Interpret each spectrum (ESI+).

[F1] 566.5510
83.0851, 19 <C6H11+>
95.0845, 31 <C7H11+>
147.0808, 20
163.0799, 27
242.2470, 92 <C15H32NO+>
266.2770, 21
278.2914, 28
284.2983, 57
306.3153, 48 <C21H40N+>
310.3172, 78
324.3235, 129 <C21H42NO+>
342.3276, 23
548.5366, 1000 <C36H70NO2+ loss of H2O>
566.5477, 361 <C36H72NO3+ precursor>
Annotation: [M+H]+ of C36H71NO3. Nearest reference: Cer 36:1;O2; the fit is partial. Only the total of carbons and double bonds is known. (ceramide). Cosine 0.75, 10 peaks. RT 11.5 min.

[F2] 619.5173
94.0654, 22
195.0393, 27
297.1950, 25
332.2956, 628 <C22H38NO+>
334.2431, 62
339.2442, 52 <C22H31N2O+>
352.2543, 49
374.3453, 514
381.2865, 92 <C25H37N2O+>
416.3887, 1000 <C28H50NO+>
522.5172, 37
601.4491, 21
601.4683, 80
602.4772, 47
Annotation: C41H67N2O2+; most likely C41H66N2O2 as [M+H]+. No structure assigned. Likely class: Benzene and substituted derivatives. RT 11.6 min.
Structure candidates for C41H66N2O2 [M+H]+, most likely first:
- CCCCCCCCCCCCCCCC(=O)N(C(=O)Nc1c(C(C)C)cccc1C(C)C)c1c(C(C)C)cccc1C(C)C (in silico): 0.16
- other: 0.84

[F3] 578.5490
81.0738, 46
133.1035, 59
270.2808, 56 <C17H36NO+>
290.2816, 305 <C20H36N+>
290.2989, 58
304.3041, 276
308.3015, 105
322.3095, 756 <C21H40NO+>
340.3181, 79 <C21H42NO2+>
340.3324, 103
533.4695, 79
542.5299, 120 <C37H68NO+ loss of 2 H2O>
560.5414, 1000 <C37H70NO2+ loss of H2O>
578.5452, 308 <C37H72NO3+ precursor>
Annotation: C37H72NO3+; most likely C37H71NO3 as [M+H]+. No structure assigned. RT 11.7 min.

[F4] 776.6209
299.2533, 181
299.2608, 105
327.2906, 995 <C20H39O3+>
355.3148, 107
385.3249, 120
386.3269, 188 <C22H44NO4+>
579.5010, 136
579.5308, 1000 <C37H71O4+>
597.5323, 106
641.6089, 110 <C40H81O5+>
665.5902, 247
667.5880, 225 <C41H79O6+>
703.6217, 162
718.6138, 210 <C41H84NO8+ loss of C2H2O2>
Annotation: Level 4: C43H86NO10+. RT 11.8 min.

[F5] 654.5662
163.0744, 135 <C10H11O2+>
163.1414, 66
181.1567, 62
183.1745, 78 <C12H23O+>
282.2791, 77 <C18H36NO+>
437.3580, 1000
439.3799, 955 <C27H51O4+>
465.3886, 62
600.5880, 63
618.5374, 57
618.6076, 57
636.5789, 252
636.6059, 173
654.5750, 411
Annotation: triacylglycerol; TG 36:1; C39H72O6; [M+NH4]+. Sum composition; the individual chains are not resolved. RT 11.9 min.

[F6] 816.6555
184.0730, 51
262.2511, 34
280.2669, 163
298.2756, 36
298.2835, 72
356.3512, 24
600.5837, 62
618.5942, 166 <C44H76N+>
636.5793, 334
636.6009, 498
654.5408, 16
654.6020, 1000 <C40H80NO5+>
665.6057, 32
753.7165, 46
Annotation: C46H90NO10+; most likely C46H89NO10 as [M+H]+. No structure assigned. Likely class: Sphingolipids. RT 11.9 min.

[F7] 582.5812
195.0382, 47
270.2780, 80 <C17H36NO+>
282.2770, 69 <C18H36NO+>
282.3071, 29
283.2688, 62
284.2973, 110 <C18H38NO+>
294.3170, 44 <C20H40N+>
312.3255, 183 <C20H42NO+>
330.3311, 33
498.1879, 38
546.5450, 55
564.5699, 1000 <C37H74NO2+ loss of H2O>
565.5549, 43 <C37H73O3+ loss of NH3>
582.5762, 513 <C37H76NO3+ precursor>
Annotation: C37H76NO3+; most likely C37H75NO3 as [M+H]+. No structure assigned. Likely class: Sphingolipids. RT 12.0 min.

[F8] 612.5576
133.0642, 100 <C9H9O+>
163.0765, 83 <C10H11O2+>
223.1297, 75
268.9955, 61
283.0517, 56
313.2737, 667 <C19H37O3+>
327.2926, 60
339.2882, 516 <C21H39O3+>
343.1414, 69
356.0613, 98
357.0656, 126
577.5202, 1000 <C37H69O4+ loss of H2O + NH3>
594.5692, 352
595.3349, 90
Annotation: Lipid: DG 16:0_18:1 (C37H70O5, [M+NH4]+). Double-bond positions are not determined. RT 12.0 min.

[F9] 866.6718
672.6483, 17 <C41H86NO5+>
723.5829, 124
723.6450, 18
724.5876, 6
866.6598, 1000 <C48H93NNaO10+ precursor>
Annotation: [M+Na]+ of HexCer 42:1;O4, C48H93NO10. This ion alone may not settle the call. RT 12.6 min.

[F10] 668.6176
60.0466, 16
245.2270, 17
262.2531, 147 <C18H32N+>
263.2403, 31
280.2649, 122 <C18H34NO+>
298.2721, 52 <C18H36NO2+>
370.3668, 28
386.3426, 27
387.3469, 35
403.3611, 16
614.5795, 34
632.5981, 184 <C41H78NO3+ loss of 2 H2O>
650.6068, 1000 <C41H80NO4+ loss of H2O>
668.6175, 977 <C41H82NO5+ precursor>
Annotation: C41H82NO5+; most likely C41H81NO5 as [M+H]+. No structure assigned. Likely class: Sphingolipids. RT 12.6 min.

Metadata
Source given for the study: unidentified soil organisms
MS platform: TripleTOF 5600
Method: positive mode, TripleTOF 5600
Material: soil
Dataset: Nitrogen deposition soil samples
Accession: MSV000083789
